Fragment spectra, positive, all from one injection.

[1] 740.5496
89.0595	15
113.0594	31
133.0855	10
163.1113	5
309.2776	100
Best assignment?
Ion C38H78NO12+, likely [M+NH4]+ of C38H74O12; structure open. Retention time: 6.7 min.
Ranked candidates for C38H74O12 [M+NH4]+: CCCCCCCCC=CCCCCCCCC(=O)OCCOCCOCCOCCOCCOCCOCCOCCOCCOCCO (in silico) (0.22); none of these (0.78)

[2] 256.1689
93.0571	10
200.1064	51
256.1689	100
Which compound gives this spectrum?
Composition C17H22NO+; not identified further. Likely class: Benzene and substituted derivatives. Retention time: 6.2 min.

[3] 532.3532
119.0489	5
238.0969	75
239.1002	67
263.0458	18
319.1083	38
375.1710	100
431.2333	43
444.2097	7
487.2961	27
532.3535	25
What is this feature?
Not annotated. Retention time: 6.4 min.

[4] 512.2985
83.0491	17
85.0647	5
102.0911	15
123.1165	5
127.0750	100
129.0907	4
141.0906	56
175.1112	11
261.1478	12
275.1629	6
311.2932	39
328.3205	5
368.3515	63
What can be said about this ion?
Ion C30H42NO6+, likely [M+NH4]+ of C30H38O6; structure open. Likely class: Benzene and substituted derivatives. Retention time: 6.5 min.

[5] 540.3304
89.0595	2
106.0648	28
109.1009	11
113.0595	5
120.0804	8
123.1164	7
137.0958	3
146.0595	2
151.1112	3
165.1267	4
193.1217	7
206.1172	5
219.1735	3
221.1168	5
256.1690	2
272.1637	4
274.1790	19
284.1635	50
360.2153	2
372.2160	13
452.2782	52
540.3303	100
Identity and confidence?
Level 4: C32H46NO6+. Retention time: 6.3 min.

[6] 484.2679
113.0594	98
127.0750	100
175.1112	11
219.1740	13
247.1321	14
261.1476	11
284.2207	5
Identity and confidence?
Ion C28H38NO6+, likely [M+NH4]+ of C28H34O6; structure open. Retention time: 6.3 min.
Ranked candidates for C28H34O6 [M+NH4]+: C=C(C)C(=O)OCCOc1ccc(C(C)(C)c2ccc(OCCOC(=O)C(C)=CC)cc2)cc1 (in silico) (0.19); none of these (0.81)

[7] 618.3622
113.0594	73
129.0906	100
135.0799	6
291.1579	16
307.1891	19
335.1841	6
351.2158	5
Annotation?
Ion C34H52NO9+, likely [M+NH4]+ of C34H48O9; structure open. Likely class: Benzene and substituted derivatives. Retention time: 6.2 min.

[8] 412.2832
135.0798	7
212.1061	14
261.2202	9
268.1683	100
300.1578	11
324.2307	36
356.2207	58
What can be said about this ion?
Ion C26H38NO3+, likely [M+H]+ of C26H37NO3; structure open. Retention time: 6.5 min.

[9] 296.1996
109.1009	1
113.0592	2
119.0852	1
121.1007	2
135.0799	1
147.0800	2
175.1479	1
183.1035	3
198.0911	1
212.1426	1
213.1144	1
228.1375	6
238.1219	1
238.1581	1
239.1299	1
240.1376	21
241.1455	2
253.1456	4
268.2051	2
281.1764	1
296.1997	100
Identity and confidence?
Composition C20H26NO+; not identified further. Retention time: 6.7 min.

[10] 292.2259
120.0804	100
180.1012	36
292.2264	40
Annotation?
Ion C18H30NO2+, likely [M+H]+ of C18H29NO2; structure open. Retention time: 6.3 min.
Ranked candidates for C18H29NO2 [M+H]+: octan-2-yl 3-(4-aminophenyl)butanoate, CCCCCCC(C)OC(=O)CC(C)c1ccc(N)cc1 (0.29); octan-2-yl 3-(4-methylanilino)propanoate, CCCCCCC(C)OC(=O)CCNc1ccc(C)cc1 (0.09); octyl 3-(4-aminophenyl)butanoate, CCCCCCCCOC(=O)CC(C)c1ccc(N)cc1 (0.03); none of these (0.59)

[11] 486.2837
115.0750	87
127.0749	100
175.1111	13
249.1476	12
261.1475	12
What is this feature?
Ion C28H40NO6+, likely [M+NH4]+ of C28H36O6; structure open. Retention time: 6.3 min.
Ranked candidates for C28H36O6 [M+NH4]+: C=C(C)C(=O)OC(C)COc1ccc(C(C)(C)c2ccc(OCC(C)OC(=O)CC)cc2)cc1 (in silico) (0.16); none of these (0.84)

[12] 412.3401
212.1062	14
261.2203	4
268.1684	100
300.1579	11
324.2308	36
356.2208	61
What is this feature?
No annotation. Retention time: 6.5 min.

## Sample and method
Source: Homo sapiens
Mass spectrometer: Q Exactive
This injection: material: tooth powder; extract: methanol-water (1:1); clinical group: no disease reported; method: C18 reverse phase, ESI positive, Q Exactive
Dataset: phase2 1000 teeth
